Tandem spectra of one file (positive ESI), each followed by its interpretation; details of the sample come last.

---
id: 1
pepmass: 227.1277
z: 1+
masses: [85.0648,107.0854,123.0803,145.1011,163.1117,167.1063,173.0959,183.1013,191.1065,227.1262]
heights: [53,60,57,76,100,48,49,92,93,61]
annotation: ["C5H9O+","C8H11+",null,"C11H13+ loss of CH6O4","C11H15O+ loss of CH2O2 + H2O","C10H15O2+ loss of C2H4O2","C12H13O+ loss of 3 H2O","C10H15O3+ loss of C2H4O","C12H15O2+ loss of 2 H2O","C12H19O4+ (precursor)"]
Call: Composition C12H19O4+; not identified further. Possibly formed in the source. Estimated probability 1.00. Eluted at 220 s.

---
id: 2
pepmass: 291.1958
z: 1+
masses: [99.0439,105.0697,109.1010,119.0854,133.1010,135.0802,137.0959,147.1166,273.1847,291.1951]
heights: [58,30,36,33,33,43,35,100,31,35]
annotation: ["C5H7O2+","C8H9+","C8H13+","C9H11+","C10H13+",null,"C9H13O+","C11H15+","C18H25O2+ loss of H2O","C18H27O3+ (precursor)"]
Call: Composition C18H27O3+; not identified further. Estimated probability 1.00. Eluted at 215 s.

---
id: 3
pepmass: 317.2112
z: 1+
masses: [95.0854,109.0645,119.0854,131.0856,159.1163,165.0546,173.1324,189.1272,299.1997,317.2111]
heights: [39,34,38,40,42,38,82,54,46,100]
annotation: ["C7H11+","C7H9O+","C9H11+","C10H11+","C12H15+","C9H9O3+","C13H17+","C13H17O+","C20H27O2+ loss of H2O","C20H29O3+ (precursor)"]
Call: Composition C20H29O3+; not identified further. Estimated probability 1.00. Eluted at 224 s.

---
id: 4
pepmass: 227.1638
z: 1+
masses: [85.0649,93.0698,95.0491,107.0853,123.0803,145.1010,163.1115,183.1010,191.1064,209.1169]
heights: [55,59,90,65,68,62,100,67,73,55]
annotation: ["C5H9O+","C7H9+","C6H7O+","C8H11+",null,"C11H13+ loss of C2H10O3","C11H15O+ loss of C2H8O2","C10H15O3+ loss of C3H8",null,null]
Call: C13H23O3+; most likely C13H22O3 as [M+H]+. No structure assigned. Estimated probability 0.96. Eluted at 218 s.
Chance of each structure for C13H22O3 [M+H]+: CC1=CC(O)CC(C)(C)C1(O)C=CC(C)O: 0.10; something else: 0.90

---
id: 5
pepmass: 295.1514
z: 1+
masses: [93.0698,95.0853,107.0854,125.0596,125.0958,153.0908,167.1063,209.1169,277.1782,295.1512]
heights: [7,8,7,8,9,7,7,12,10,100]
annotation: ["C7H9+","C7H11+","C8H11+","C7H9O2+",null,"C9H13O2+","C10H15O2+","C12H17O3+ loss of C2H7NaO2",null,"C14H24NaO5+ (precursor)"]
Call: Composition C14H24NaO5+; not identified further. This ion alone may not settle the call. Estimated probability 0.96. Eluted at 210 s.

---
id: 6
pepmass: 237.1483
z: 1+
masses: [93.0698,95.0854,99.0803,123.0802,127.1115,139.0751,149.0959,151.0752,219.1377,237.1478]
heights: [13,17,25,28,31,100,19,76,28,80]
annotation: ["C7H9+","C7H11+","C6H11O+",null,"C8H15O+","C8H11O2+ loss of C6H10O","C10H13O+ loss of C4H8O2","C9H11O2+ loss of C5H10O","C14H19O2+ loss of H2O","C14H21O3+ (precursor)"]
Call: Composition C14H21O3+; not identified further. Estimated probability 1.00. Eluted at 210 s.

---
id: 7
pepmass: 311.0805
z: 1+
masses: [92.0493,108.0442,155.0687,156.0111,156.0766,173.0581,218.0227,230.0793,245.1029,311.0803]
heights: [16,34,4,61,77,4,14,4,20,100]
annotation: ["C6H6N+ (*c1ccc(N)cc1)","C6H6NO+",null,"C6H6NO2S+ (*S(=O)(=O)c1ccc(N)cc1)","C6H10N3O2+ (*Nc1cc(OC)nc(OC)n1)",null,"C6H8N3O4S+ (*S(=O)(=O)Nc1cc(OC)nc(OC)n1)",null,"C12H13N4O2+ loss of H2O2S","C12H15N4O4S+ (precursor)"]
Call: Neutral formula C12H14N4O4S ([M+H]+); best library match Sulfadimethoxine, SMILES COc1cc(NS(=O)(=O)c2ccc(N)cc2)nc(OC)n1. Eluted at 209 s.

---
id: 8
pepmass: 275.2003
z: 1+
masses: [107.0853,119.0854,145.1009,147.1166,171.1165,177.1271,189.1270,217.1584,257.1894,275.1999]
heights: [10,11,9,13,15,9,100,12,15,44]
annotation: ["C8H11+","C9H11+","C11H13+","C11H15+","C13H15+","C12H17O+ loss of C6H10O","C13H17O+ loss of C5H10O","C15H21O+ loss of C3H6O","C18H25O+ loss of H2O","C18H27O2+ (precursor)"]
Call: Composition C18H27O2+; not identified further. Estimated probability 1.00. Eluted at 223 s.

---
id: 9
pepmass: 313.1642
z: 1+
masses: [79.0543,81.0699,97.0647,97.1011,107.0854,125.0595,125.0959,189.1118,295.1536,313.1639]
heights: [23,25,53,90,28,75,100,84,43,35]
annotation: ["C6H7+","C6H9+","C6H9O+","C7H13+","C8H11+","C7H9O2+",null,"C9H17O4+","C16H23O5+ loss of H2O","C16H25O6+ (precursor)"]
Call: C16H25O6+; most likely C16H24O6 as [M+H]+. No structure assigned. Estimated probability 0.84. Eluted at 219 s.

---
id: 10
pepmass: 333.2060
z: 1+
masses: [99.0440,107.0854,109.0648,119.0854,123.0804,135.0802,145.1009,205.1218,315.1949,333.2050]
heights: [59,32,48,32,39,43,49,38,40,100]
annotation: ["C5H7O2+","C8H11+","C7H9O+","C9H11+",null,null,"C11H13+","C13H17O2+","C20H27O3+ loss of H2O","C20H29O4+ (precursor)"]
Call: Composition C20H29O4+; not identified further. Estimated probability 1.00. Eluted at 220 s.

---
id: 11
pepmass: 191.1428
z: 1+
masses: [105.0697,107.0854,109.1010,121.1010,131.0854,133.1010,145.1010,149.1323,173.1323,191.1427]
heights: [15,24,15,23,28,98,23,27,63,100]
annotation: ["C8H9+ loss of C5H10O","C8H11+ loss of C5H8O","C8H13+ loss of C5H6O",null,"C10H11+ loss of C3H8O","C10H13+ loss of C3H6O","C11H13+ loss of C2H6O","C11H17+ loss of C2H2O","C13H17+ loss of H2O","C13H19O+ (precursor)"]
Call: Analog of b-Caryophyllene oxide (C=C1CCC2OC2(C)CCC2C1CC2(C)C); mass difference -30.0470, -C2H6. Likely C13H18O, observed as [M+H]+. The formula is firmer than the structure. Eluted at 215 s.

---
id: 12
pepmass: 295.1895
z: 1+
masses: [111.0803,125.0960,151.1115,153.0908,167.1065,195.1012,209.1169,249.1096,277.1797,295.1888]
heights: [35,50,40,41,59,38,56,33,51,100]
annotation: ["C7H11O+",null,"C10H15O+","C9H13O2+","C10H15O2+","C11H15O3+","C12H17O3+ loss of C5H10O",null,"C17H25O3+ loss of H2O","C17H27O4+ (precursor)"]
Call: Composition C17H27O4+; not identified further. Estimated probability 0.99. Eluted at 213 s.

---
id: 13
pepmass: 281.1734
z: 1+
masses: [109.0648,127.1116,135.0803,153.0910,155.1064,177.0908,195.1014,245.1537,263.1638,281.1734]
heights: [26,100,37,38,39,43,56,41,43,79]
annotation: ["C7H9O+","C8H15O+",null,"C9H13O2+","C9H15O2+","C11H13O2+","C11H15O3+ loss of C5H10O","C16H21O2+ loss of 2 H2O","C16H23O3+ loss of H2O","C16H25O4+ (precursor)"]
Call: Composition C16H25O4+; not identified further. Estimated probability 0.99. Eluted at 224 s.

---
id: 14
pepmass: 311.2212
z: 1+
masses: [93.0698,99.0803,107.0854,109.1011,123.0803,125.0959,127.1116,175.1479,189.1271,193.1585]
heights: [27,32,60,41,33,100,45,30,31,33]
annotation: ["C7H9+","C6H11O+","C8H11+","C8H13+",null,null,"C8H15O+","C13H19+",null,"C13H21O+"]
Call: Composition C18H31O4+; not identified further. Estimated probability 1.00. Eluted at 227 s.

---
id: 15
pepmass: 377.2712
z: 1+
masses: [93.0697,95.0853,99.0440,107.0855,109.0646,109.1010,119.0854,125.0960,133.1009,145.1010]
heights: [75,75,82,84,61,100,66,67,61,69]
annotation: ["C7H9+","C7H11+","C5H7O2+","C8H11+","C7H9O+","C8H13+","C9H11+",null,"C10H13+","C11H13+"]
Call: Formula C20H40O4S ([M+H]+), rings plus double bonds: 1. No structure assigned. Eluted at 214 s.

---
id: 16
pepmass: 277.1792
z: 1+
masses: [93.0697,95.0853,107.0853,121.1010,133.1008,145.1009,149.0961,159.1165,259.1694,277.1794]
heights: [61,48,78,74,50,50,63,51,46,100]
annotation: ["C7H9+","C7H11+","C8H11+",null,"C10H13+","C11H13+","C10H13O+","C12H15+","C17H23O2+ loss of H2O","C17H25O3+ (precursor)"]
Call: Composition C17H25O3+; not identified further. Estimated probability 1.00. Eluted at 218 s.

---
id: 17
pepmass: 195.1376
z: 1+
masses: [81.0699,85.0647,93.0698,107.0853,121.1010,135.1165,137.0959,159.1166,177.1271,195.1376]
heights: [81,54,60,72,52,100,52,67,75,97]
annotation: ["C6H9+","C5H9O+","C7H9+","C8H11+ loss of C4H8O2",null,"C10H15+ loss of C2H4O2","C9H13O+ loss of C3H6O","C12H15+ loss of 2 H2O","C12H17O+ loss of H2O","C12H19O2+ (precursor)"]
Call: Composition C12H19O2+; not identified further. Estimated probability 1.00. Eluted at 209 s.

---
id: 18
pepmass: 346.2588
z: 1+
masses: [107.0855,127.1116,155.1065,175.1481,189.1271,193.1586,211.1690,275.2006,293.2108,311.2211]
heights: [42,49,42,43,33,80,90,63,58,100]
annotation: ["C8H11+","C8H15O+","C9H15O2+","C13H19+","C13H17O+",null,"C13H23O2+","C18H27O2+ loss of H9NO3","C18H29O3+ loss of 2 H2O + NH3","C18H31O4+ loss of H2O + NH3"]
Call: C18H36NO5+; most likely C18H32O5 as [M+NH4]+. No structure assigned. Estimated probability 0.91. Eluted at 226 s.

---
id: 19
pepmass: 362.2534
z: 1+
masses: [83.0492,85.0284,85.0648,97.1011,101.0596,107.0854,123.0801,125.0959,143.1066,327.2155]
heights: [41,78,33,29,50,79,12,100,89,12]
annotation: ["C5H7O+","C4H5O2+","C5H9O+","C7H13+","C5H9O2+","C8H11+",null,null,"C8H15O2+","C18H31O5+ loss of H2O + NH3"]
Call: C18H36NO6+; most likely C18H32O6 as [M+NH4]+. No structure assigned. Estimated probability 0.98. Eluted at 222 s.

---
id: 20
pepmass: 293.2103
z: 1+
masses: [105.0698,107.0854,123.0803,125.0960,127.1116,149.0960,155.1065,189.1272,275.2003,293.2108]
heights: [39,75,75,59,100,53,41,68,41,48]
annotation: ["C8H9+","C8H11+",null,null,"C8H15O+","C10H13O+","C9H15O2+","C13H17O+","C18H27O2+ loss of H2O","C18H29O3+ (precursor)"]
Call: Composition C18H29O3+; not identified further. Estimated probability 1.00. Eluted at 227 s.

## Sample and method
Organism listed for the study: Homo sapiens
Instrument: Q Exactive
Setting: house
Extract: ethanol
Material: surface swab
Project: Homechem LCMS data
Tags: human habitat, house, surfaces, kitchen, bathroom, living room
